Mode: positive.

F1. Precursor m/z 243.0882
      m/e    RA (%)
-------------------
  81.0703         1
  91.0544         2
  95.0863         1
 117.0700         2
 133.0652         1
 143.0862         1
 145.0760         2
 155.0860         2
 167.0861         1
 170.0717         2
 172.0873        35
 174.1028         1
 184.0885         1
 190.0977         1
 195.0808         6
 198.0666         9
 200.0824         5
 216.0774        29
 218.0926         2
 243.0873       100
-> C12H10N4O2, [M+H]+: lumichrome or an isomer (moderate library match). Cc1cc2nc3nc(O)nc(O)c3nc2cc1C. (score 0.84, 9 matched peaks). RT = 545 s.
Annotated peaks: m/z 145.0760 C9H9N2+ | m/z 170.0717 C10H8N3+ | m/z 172.0873 C10H10N3+ | m/z 198.0666 C11H8N3O+ | m/z 200.0824 C11H10N3O+ | m/z 216.0774 C11H10N3O2+ | m/z 243.0873 C12H11N4O2+ precursor

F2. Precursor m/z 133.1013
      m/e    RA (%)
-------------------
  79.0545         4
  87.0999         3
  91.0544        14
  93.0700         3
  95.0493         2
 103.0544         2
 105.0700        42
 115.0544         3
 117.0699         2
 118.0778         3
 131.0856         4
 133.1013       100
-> Composition C10H13+; not identified further. Likely class: Benzene and substituted derivatives. Confidence 1.00. RT = 523 s.
Annotated peaks: m/z 79.0545 C6H7+ | m/z 91.0544 C7H7+ | m/z 93.0700 C7H9+ | m/z 103.0544 C8H7+ | m/z 105.0700 C8H9+ | m/z 117.0699 C9H9+ | m/z 133.1013 C10H13+ precursor

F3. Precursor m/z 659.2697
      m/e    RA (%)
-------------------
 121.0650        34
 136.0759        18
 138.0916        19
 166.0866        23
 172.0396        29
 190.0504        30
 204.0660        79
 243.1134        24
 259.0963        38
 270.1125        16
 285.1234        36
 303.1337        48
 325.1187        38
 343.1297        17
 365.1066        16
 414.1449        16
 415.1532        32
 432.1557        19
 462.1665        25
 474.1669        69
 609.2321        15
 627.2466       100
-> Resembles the [M+H]+ spectrum of Ep-PxB-6 (C=CC1=C(C)C(=Cc2[nH]c(C3c4[nH]c(Cc5[nH]c(C=O)c(C)c5CCO)c(C)c4C(=O)C3C(=O)OC)c(CCC(=O)O)c2C)NC1=O, m/z 643.2762); the precursor differs by +O. Likely C35H38N4O9, observed as [M+H]+. The link is tentative. RT = 547 s.
Annotated peaks: m/z 136.0759 C8H10NO+ | m/z 138.0916 C8H12NO+ | m/z 166.0866 C9H12NO2+ | m/z 172.0396 C10H6NO2+ | m/z 190.0504 C10H8NO3+ | m/z 204.0660 C11H10NO3+ | m/z 243.1134 C14H15N2O2+ | m/z 285.1234 C16H17N2O3+ | m/z 303.1337 C16H19N2O4+ | m/z 325.1187 C18H17N2O4+ | m/z 343.1297 C18H19N2O5+ | m/z 414.1449 C24H20N3O4+ | m/z 432.1557 C24H22N3O5+ | m/z 462.1665 C25H24N3O6+ | m/z 474.1669 C26H24N3O6+ | m/z 627.2466 C34H35N4O8+

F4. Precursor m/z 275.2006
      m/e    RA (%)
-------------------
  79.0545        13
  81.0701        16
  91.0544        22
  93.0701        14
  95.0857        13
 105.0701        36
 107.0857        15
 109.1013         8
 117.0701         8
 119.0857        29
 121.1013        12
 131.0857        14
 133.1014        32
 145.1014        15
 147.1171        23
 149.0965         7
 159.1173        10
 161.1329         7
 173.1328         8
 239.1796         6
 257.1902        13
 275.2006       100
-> Composition C18H27O2+; not identified further. Likely class: Fatty Acyls. Confidence 1.00. RT = 546 s.
Annotated peaks: m/z 79.0545 C6H7+ | m/z 81.0701 C6H9+ | m/z 91.0544 C7H7+ | m/z 93.0701 C7H9+ | m/z 95.0857 C7H11+ | m/z 105.0701 C8H9+ | m/z 107.0857 C8H11+ | m/z 109.1013 C8H13+ | m/z 117.0701 C9H9+ | m/z 119.0857 C9H11+ | m/z 121.1013 C9H13+ | m/z 131.0857 C10H11+ | m/z 133.1014 C10H13+ | m/z 145.1014 C11H13+ | m/z 147.1171 C11H15+ | m/z 149.0965 C10H13O+ | m/z 159.1173 C12H15+ | m/z 161.1329 C12H17+ | m/z 173.1328 C13H17+ | m/z 239.1796 C18H23+ | m/z 257.1902 C18H25O+ | m/z 275.2006 C18H27O2+ precursor

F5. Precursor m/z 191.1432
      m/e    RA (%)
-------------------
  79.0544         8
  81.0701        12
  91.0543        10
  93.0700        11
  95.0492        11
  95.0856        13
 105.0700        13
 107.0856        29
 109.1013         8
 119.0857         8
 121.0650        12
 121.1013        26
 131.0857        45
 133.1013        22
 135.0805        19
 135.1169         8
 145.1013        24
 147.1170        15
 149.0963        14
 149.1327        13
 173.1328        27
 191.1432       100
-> Composition C13H19O+; not identified further. Confidence 1.00. RT = 525 s.
Annotated peaks: m/z 79.0544 C6H7+ | m/z 81.0701 C6H9+ | m/z 91.0543 C7H7+ | m/z 93.0700 C7H9+ | m/z 95.0492 C6H7O+ | m/z 95.0856 C7H11+ | m/z 105.0700 C8H9+ | m/z 107.0856 C8H11+ | m/z 109.1013 C8H13+ | m/z 119.0857 C9H11+ | m/z 121.0650 C8H9O+ | m/z 121.1013 C9H13+ | m/z 131.0857 C10H11+ | m/z 133.1013 C10H13+ | m/z 135.0805 C9H11O+ | m/z 135.1169 C10H15+ | m/z 145.1013 C11H13+ | m/z 147.1170 C11H15+ | m/z 149.0963 C10H13O+ | m/z 149.1327 C11H17+ | m/z 173.1328 C13H17+ | m/z 191.1432 C13H19O+ precursor

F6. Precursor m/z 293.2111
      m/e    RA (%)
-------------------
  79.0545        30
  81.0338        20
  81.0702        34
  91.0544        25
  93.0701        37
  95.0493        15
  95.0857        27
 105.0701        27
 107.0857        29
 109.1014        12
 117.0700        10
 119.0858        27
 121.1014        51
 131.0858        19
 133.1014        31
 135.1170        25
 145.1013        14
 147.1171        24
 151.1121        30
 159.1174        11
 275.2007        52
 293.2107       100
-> Composition C18H29O3+; not identified further. Likely class: Fatty Acyls. Confidence 1.00. RT = 537 s.
Annotated peaks: m/z 79.0545 C6H7+ | m/z 81.0338 C5H5O+ | m/z 81.0702 C6H9+ | m/z 91.0544 C7H7+ | m/z 93.0701 C7H9+ | m/z 95.0493 C6H7O+ | m/z 95.0857 C7H11+ | m/z 105.0701 C8H9+ | m/z 107.0857 C8H11+ | m/z 109.1014 C8H13+ | m/z 117.0700 C9H9+ | m/z 119.0858 C9H11+ | m/z 121.1014 C9H13+ | m/z 131.0858 C10H11+ | m/z 133.1014 C10H13+ | m/z 135.1170 C10H15+ | m/z 145.1013 C11H13+ | m/z 147.1171 C11H15+ | m/z 151.1121 C10H15O+ | m/z 159.1174 C12H15+ | m/z 275.2007 C18H27O2+ | m/z 293.2107 C18H29O3+ precursor

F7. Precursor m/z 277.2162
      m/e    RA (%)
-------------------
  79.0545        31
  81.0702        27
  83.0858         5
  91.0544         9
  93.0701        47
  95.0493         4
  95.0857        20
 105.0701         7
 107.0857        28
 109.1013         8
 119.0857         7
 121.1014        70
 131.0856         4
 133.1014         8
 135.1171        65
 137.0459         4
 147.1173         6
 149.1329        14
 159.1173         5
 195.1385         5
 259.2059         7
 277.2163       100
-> Composition C18H29O2+; not identified further. Possibly formed in the source. Confidence 1.00. RT = 564 s.
Annotated peaks: m/z 79.0545 C6H7+ | m/z 81.0702 C6H9+ | m/z 83.0858 C6H11+ | m/z 91.0544 C7H7+ | m/z 93.0701 C7H9+ | m/z 95.0493 C6H7O+ | m/z 95.0857 C7H11+ | m/z 105.0701 C8H9+ | m/z 107.0857 C8H11+ | m/z 109.1013 C8H13+ | m/z 119.0857 C9H11+ | m/z 121.1014 C9H13+ | m/z 131.0856 C10H11+ | m/z 133.1014 C10H13+ | m/z 135.1171 C10H15+ | m/z 147.1173 C11H15+ | m/z 149.1329 C11H17+ | m/z 159.1173 C12H15+ | m/z 195.1385 C12H19O2+ | m/z 259.2059 C18H27O+ | m/z 277.2163 C18H29O2+ precursor

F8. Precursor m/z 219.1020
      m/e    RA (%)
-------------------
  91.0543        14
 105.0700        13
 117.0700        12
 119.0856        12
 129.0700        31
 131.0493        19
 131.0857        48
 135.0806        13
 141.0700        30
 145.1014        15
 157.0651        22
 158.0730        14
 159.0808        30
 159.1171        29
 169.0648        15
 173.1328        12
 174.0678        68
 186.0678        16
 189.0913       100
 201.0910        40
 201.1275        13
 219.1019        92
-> Composition C13H15O3+; not identified further. Confidence 1.00. RT = 518 s.
Annotated peaks: m/z 91.0543 C7H7+ | m/z 105.0700 C8H9+ | m/z 117.0700 C9H9+ | m/z 119.0856 C9H11+ | m/z 129.0700 C10H9+ | m/z 131.0493 C9H7O+ | m/z 131.0857 C10H11+ | m/z 135.0806 C9H11O+ | m/z 141.0700 C11H9+ | m/z 145.1014 C11H13+ | m/z 157.0651 C11H9O+ | m/z 158.0730 C11H10O+• | m/z 159.0808 C11H11O+ | m/z 169.0648 C12H9O+ | m/z 174.0678 C11H10O2+• | m/z 186.0678 C12H10O2+• | m/z 189.0913 C12H13O2+ | m/z 201.0910 C13H13O2+ | m/z 219.1019 C13H15O3+ precursor

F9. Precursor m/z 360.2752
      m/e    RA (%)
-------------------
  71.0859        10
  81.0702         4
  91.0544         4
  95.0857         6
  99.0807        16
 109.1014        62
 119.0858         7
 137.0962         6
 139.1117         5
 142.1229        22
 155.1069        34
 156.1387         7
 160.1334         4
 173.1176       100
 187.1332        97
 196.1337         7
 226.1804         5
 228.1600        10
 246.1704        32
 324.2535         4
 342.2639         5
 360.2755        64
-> C19H38NO5+; most likely C19H37NO5 as [M+H]+. No structure assigned. Confidence 0.85. RT = 538 s.
Annotated peaks: m/z 71.0859 C5H11+ | m/z 95.0857 C7H11+ | m/z 99.0807 C6H11O+ | m/z 109.1014 C8H13+ | m/z 119.0858 C9H11+ | m/z 137.0962 C9H13O+ | m/z 139.1117 C9H15O+ | m/z 142.1229 C8H16NO+ | m/z 155.1069 C9H15O2+ | m/z 156.1387 C9H18NO+ | m/z 160.1334 C8H18NO2+ | m/z 173.1176 C9H17O3+ | m/z 187.1332 C10H19O3+ | m/z 196.1337 C11H18NO2+ | m/z 226.1804 C13H24NO2+ | m/z 228.1600 C12H22NO3+ | m/z 246.1704 C12H24NO4+ | m/z 324.2535 C19H34NO3+ | m/z 342.2639 C19H36NO4+ | m/z 360.2755 C19H38NO5+ precursor

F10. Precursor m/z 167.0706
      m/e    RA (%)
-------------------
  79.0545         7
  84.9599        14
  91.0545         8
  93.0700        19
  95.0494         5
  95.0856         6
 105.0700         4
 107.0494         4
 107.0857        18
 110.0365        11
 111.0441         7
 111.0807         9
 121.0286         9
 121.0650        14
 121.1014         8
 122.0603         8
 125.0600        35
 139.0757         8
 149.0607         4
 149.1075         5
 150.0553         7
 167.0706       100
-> Composition C9H11O3+; not identified further. Confidence 1.00. RT = 538 s.
Annotated peaks: m/z 79.0545 C6H7+ | m/z 91.0545 C7H7+ | m/z 93.0700 C7H9+ | m/z 95.0494 C6H7O+ | m/z 95.0856 C7H11+ | m/z 105.0700 C8H9+ | m/z 107.0494 C7H7O+ | m/z 110.0365 C6H6O2+• | m/z 111.0441 C6H7O2+ | m/z 111.0807 C7H11O+ | m/z 121.0286 C7H5O2+ | m/z 121.0650 C8H9O+ | m/z 125.0600 C7H9O2+ | m/z 139.0757 C8H11O2+ | m/z 149.0607 C9H9O2+ | m/z 167.0706 C9H11O3+ precursor

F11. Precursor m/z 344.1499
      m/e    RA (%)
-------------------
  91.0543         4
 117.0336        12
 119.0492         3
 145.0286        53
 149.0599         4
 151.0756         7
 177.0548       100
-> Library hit: n-feruloyl-3-methoxytyramine; C19H21NO5; [M+H]+; COc1cc(C=CC(O)=NCCc2ccc(O)c(OC)c2)ccc1O. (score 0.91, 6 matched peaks). RT = 518 s.
Annotated peaks: m/z 117.0336 C8H5O+ | m/z 119.0492 C8H7O+ | m/z 145.0286 C9H5O2+ | m/z 149.0599 C9H9O2+ | m/z 151.0756 C9H11O2+ | m/z 177.0548 C10H9O3+

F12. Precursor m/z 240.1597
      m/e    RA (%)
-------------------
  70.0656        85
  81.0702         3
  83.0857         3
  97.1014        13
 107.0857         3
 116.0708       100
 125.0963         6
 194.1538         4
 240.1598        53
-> Level 3: related to the [M+H-H2O]+ ion of 3-hydroxylauroyl proline, CCCCCCCCCC(O)CC(=O)N1CCCC1C(=O)O, with -C4H8 (-56.0626 Da). Ion formula C13H22NO3+. The formula is firmer than the structure. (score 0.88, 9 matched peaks). RT = 545 s.
Annotated peaks: m/z 70.0656 C4H8N+ | m/z 81.0702 C6H9+ | m/z 83.0857 C6H11+ | m/z 97.1014 C7H13+ | m/z 107.0857 C8H11+ | m/z 116.0708 C5H10NO2+ | m/z 125.0963 C8H13O+ | m/z 194.1538 C12H20NO+ | m/z 240.1598 C13H22NO3+ precursor

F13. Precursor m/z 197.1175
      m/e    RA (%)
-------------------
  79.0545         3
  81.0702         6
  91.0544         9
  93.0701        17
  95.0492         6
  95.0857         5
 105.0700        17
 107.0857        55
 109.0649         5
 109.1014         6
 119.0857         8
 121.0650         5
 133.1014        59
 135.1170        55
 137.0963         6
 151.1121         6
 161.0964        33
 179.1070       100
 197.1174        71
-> Putatively Loliolide (C11H16O3, [M+H]+): CC1(C)CC(O)CC2(C)OC(=O)C=C12. Belongs to Organoheterocyclic compounds > Benzofurans. RT = 545 s.
Annotated peaks: m/z 79.0545 C6H7+ | m/z 81.0702 C6H9+ | m/z 91.0544 C7H7+ | m/z 93.0701 C7H9+ | m/z 95.0492 C6H7O+ | m/z 95.0857 C7H11+ | m/z 105.0700 C8H9+ | m/z 107.0857 C8H11+ | m/z 109.0649 C7H9O+ | m/z 109.1014 C8H13+ | m/z 119.0857 C9H11+ | m/z 121.0650 C8H9O+ | m/z 133.1014 C10H13+ | m/z 135.1170 C10H15+ | m/z 137.0963 C9H13O+ | m/z 151.1121 C10H15O+ | m/z 161.0964 C11H13O+ | m/z 179.1070 C11H15O2+ | m/z 197.1174 C11H17O3+ precursor

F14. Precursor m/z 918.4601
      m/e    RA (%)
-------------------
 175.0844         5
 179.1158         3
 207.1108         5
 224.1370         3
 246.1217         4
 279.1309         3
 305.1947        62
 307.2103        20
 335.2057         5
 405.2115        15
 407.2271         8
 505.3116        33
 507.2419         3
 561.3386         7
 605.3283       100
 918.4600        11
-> Unassigned. RT = 538 s

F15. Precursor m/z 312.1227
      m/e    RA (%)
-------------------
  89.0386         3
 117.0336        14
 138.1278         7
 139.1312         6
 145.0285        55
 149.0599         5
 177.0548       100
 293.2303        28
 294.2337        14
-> Composition C18H18NO4+; not identified further. Confidence 1.00. RT = 523 s.
Annotated peaks: m/z 117.0336 C8H5O+ | m/z 145.0285 C9H5O2+ | m/z 149.0599 C9H9O2+ | m/z 177.0548 C10H9O3+

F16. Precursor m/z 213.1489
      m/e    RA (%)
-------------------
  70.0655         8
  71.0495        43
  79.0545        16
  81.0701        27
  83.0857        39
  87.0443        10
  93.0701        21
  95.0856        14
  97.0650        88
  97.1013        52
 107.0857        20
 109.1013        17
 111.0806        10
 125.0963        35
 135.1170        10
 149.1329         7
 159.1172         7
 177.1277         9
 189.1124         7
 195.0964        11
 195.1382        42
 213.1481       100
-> Composition C12H21O3+; not identified further. Confidence 1.00. RT = 549 s.
Annotated peaks: m/z 71.0495 C4H7O+ | m/z 79.0545 C6H7+ | m/z 81.0701 C6H9+ | m/z 83.0857 C6H11+ | m/z 87.0443 C4H7O2+ | m/z 93.0701 C7H9+ | m/z 95.0856 C7H11+ | m/z 97.0650 C6H9O+ | m/z 97.1013 C7H13+ | m/z 107.0857 C8H11+ | m/z 109.1013 C8H13+ | m/z 111.0806 C7H11O+ | m/z 125.0963 C8H13O+ | m/z 135.1170 C10H15+ | m/z 149.1329 C11H17+ | m/z 159.1172 C12H15+ | m/z 177.1277 C12H17O+ | m/z 195.1382 C12H19O2+ | m/z 213.1481 C12H21O3+ precursor

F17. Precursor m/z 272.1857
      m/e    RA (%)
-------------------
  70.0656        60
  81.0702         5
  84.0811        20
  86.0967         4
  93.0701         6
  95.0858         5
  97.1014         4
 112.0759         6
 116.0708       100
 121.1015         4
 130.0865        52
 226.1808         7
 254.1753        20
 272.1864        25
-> C14H26NO4+; most likely C14H25NO4 as [M+H]+. No structure assigned. Likely class: Carboxylic acids and derivatives. Confidence 0.94. RT = 531 s.
Annotated peaks: m/z 70.0656 C4H8N+ | m/z 81.0702 C6H9+ | m/z 84.0811 C5H10N+ | m/z 93.0701 C7H9+ | m/z 95.0858 C7H11+ | m/z 97.1014 C7H13+ | m/z 112.0759 C6H10NO+ | m/z 116.0708 C5H10NO2+ | m/z 121.1015 C9H13+ | m/z 130.0865 C6H12NO2+ | m/z 226.1808 C13H24NO2+ | m/z 254.1753 C14H24NO3+ | m/z 272.1864 C14H26NO4+ precursor

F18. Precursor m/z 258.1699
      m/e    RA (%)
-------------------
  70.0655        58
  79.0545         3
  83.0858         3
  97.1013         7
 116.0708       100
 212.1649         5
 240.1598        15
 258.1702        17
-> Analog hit: 3-hydroxyundecanoyl proline | CCCCCCCCC(O)CC(=O)N1CCCC1C(=O)O | [M+H]+ | delta -42.0470 | -C3H6. So [M+H]+ of C13H23NO4. Suggests C3H6 fewer (shorter chain). RT = 543 s.
Annotated peaks: m/z 70.0655 C4H8N+ | m/z 79.0545 C6H7+ | m/z 83.0858 C6H11+ | m/z 97.1013 C7H13+ | m/z 116.0708 C5H10NO2+ | m/z 212.1649 C12H22NO2+ | m/z 240.1598 C13H22NO3+ | m/z 258.1702 C13H24NO4+ precursor

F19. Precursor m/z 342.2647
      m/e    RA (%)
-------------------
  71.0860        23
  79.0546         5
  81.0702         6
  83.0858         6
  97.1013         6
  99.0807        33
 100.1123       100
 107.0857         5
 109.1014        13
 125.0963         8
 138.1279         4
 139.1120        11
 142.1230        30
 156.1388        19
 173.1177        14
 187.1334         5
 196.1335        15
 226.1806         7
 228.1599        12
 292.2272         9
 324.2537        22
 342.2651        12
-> Composition C19H36NO4+; not identified further. Confidence 0.95. RT = 551 s.
Annotated peaks: m/z 71.0860 C5H11+ | m/z 79.0546 C6H7+ | m/z 81.0702 C6H9+ | m/z 83.0858 C6H11+ | m/z 97.1013 C7H13+ | m/z 99.0807 C6H11O+ | m/z 100.1123 C6H14N+ | m/z 107.0857 C8H11+ | m/z 109.1014 C8H13+ | m/z 125.0963 C8H13O+ | m/z 138.1279 C9H16N+ | m/z 139.1120 C9H15O+ | m/z 142.1230 C8H16NO+ | m/z 156.1388 C9H18NO+ | m/z 173.1177 C9H17O3+ | m/z 187.1334 C10H19O3+ | m/z 196.1335 C11H18NO2+ | m/z 226.1806 C13H24NO2+ | m/z 228.1599 C12H22NO3+ | m/z 292.2272 C18H30NO2+ | m/z 324.2537 C19H34NO3+ | m/z 342.2651 C19H36NO4+ precursor

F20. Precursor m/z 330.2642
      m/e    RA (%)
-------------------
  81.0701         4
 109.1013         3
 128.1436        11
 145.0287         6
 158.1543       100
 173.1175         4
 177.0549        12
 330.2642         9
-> Composition C18H36NO4+; not identified further. Confidence 0.98. RT = 532 s.
Annotated peaks: m/z 81.0701 C6H9+ | m/z 128.1436 C8H18N+ | m/z 158.1543 C9H20NO+ | m/z 330.2642 C18H36NO4+ precursor

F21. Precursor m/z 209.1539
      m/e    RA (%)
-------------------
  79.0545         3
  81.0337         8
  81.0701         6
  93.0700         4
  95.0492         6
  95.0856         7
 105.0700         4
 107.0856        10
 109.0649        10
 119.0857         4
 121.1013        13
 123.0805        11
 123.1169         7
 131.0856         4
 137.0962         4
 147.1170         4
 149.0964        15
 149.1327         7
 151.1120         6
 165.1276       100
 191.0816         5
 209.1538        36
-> Composition C13H21O2+; not identified further. Confidence 1.00. RT = 520 s.
Annotated peaks: m/z 81.0337 C5H5O+ | m/z 81.0701 C6H9+ | m/z 93.0700 C7H9+ | m/z 95.0492 C6H7O+ | m/z 95.0856 C7H11+ | m/z 105.0700 C8H9+ | m/z 107.0856 C8H11+ | m/z 109.0649 C7H9O+ | m/z 119.0857 C9H11+ | m/z 121.1013 C9H13+ | m/z 123.0805 C8H11O+ | m/z 123.1169 C9H15+ | m/z 149.0964 C10H13O+ | m/z 149.1327 C11H17+ | m/z 151.1120 C10H15O+ | m/z 165.1276 C11H17O+ | m/z 209.1538 C13H21O2+ precursor

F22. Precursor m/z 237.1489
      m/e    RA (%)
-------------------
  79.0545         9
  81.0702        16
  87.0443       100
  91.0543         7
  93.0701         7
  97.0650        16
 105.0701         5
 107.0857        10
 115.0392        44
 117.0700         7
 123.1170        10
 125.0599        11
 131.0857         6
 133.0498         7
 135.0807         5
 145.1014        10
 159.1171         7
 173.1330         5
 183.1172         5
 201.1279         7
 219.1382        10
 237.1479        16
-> Composition C14H21O3+; not identified further. Confidence 0.99. RT = 543 s.
Annotated peaks: m/z 79.0545 C6H7+ | m/z 81.0702 C6H9+ | m/z 87.0443 C4H7O2+ | m/z 91.0543 C7H7+ | m/z 93.0701 C7H9+ | m/z 97.0650 C6H9O+ | m/z 105.0701 C8H9+ | m/z 107.0857 C8H11+ | m/z 115.0392 C5H7O3+ | m/z 117.0700 C9H9+ | m/z 123.1170 C9H15+ | m/z 125.0599 C7H9O2+ | m/z 131.0857 C10H11+ | m/z 135.0807 C9H11O+ | m/z 145.1014 C11H13+ | m/z 159.1171 C12H15+ | m/z 173.1330 C13H17+ | m/z 183.1172 C14H15+ | m/z 201.1279 C14H17O+ | m/z 219.1382 C14H19O2+ | m/z 237.1479 C14H21O3+ precursor

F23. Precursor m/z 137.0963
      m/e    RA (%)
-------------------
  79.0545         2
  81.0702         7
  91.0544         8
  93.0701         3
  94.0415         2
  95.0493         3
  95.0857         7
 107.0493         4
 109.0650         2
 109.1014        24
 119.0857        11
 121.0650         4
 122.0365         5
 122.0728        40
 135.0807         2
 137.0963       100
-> Composition C9H13O+; not identified further. Confidence 1.00. RT = 527 s.
Annotated peaks: m/z 79.0545 C6H7+ | m/z 81.0702 C6H9+ | m/z 91.0544 C7H7+ | m/z 93.0701 C7H9+ | m/z 95.0493 C6H7O+ | m/z 95.0857 C7H11+ | m/z 107.0493 C7H7O+ | m/z 109.0650 C7H9O+ | m/z 109.1014 C8H13+ | m/z 119.0857 C9H11+ | m/z 121.0650 C8H9O+ | m/z 122.0728 C8H10O+• | m/z 137.0963 C9H13O+ precursor

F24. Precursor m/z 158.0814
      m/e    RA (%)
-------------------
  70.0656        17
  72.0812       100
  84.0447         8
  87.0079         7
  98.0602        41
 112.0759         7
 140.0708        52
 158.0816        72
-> Composition C7H12NO3+; not identified further. Possibly formed in the source. Confidence 0.98. RT = 553 s.
Annotated peaks: m/z 70.0656 C4H8N+ | m/z 72.0812 C4H10N+ | m/z 84.0447 C4H6NO+ | m/z 87.0079 C3H3O3+ | m/z 98.0602 C5H8NO+ | m/z 112.0759 C6H10NO+ | m/z 140.0708 C7H10NO2+ | m/z 158.0816 C7H12NO3+ precursor

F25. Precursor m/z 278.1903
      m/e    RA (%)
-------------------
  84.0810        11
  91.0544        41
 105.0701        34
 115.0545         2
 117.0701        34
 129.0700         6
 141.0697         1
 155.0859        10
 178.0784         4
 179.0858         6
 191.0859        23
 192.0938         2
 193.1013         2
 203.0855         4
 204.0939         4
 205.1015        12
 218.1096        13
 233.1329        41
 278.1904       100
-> Level 2: Amitriptyline | C20H23N | [M+H]+ | CN(C)CCC=C1c2ccccc2CCc2ccccc21 Isomers are not excluded. RT = 543 s.
Annotated peaks: m/z 84.0810 C5H10N+ | m/z 91.0544 C7H7+ benzyl/tropylium | m/z 105.0701 C8H9+ | m/z 115.0545 C9H7+ | m/z 117.0701 C9H9+ | m/z 129.0700 C10H9+ | m/z 141.0697 C11H9+ | m/z 155.0859 C12H11+ | m/z 178.0784 C14H10+• | m/z 179.0858 C14H11+ | m/z 191.0859 C15H11+ | m/z 193.1013 C15H13+ | m/z 204.0939 C16H12+• | m/z 205.1015 C16H13+ (*C=C1c2ccccc2CCc2ccccc21) | m/z 218.1096 C17H14+• | m/z 233.1329 C18H17+ | m/z 278.1904 C20H24N+ precursor

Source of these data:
Sample origin: Solanum lycopersicum
Acquired on: Q Exactive
This injection: material: Endocarp; method: Scherzo column, positive ESI, Q Exactive; extract: methanol-water (1:1)
Study: Tomato Endophyte Positive Mode
Keywords: Tomato, Endophyte
Accession: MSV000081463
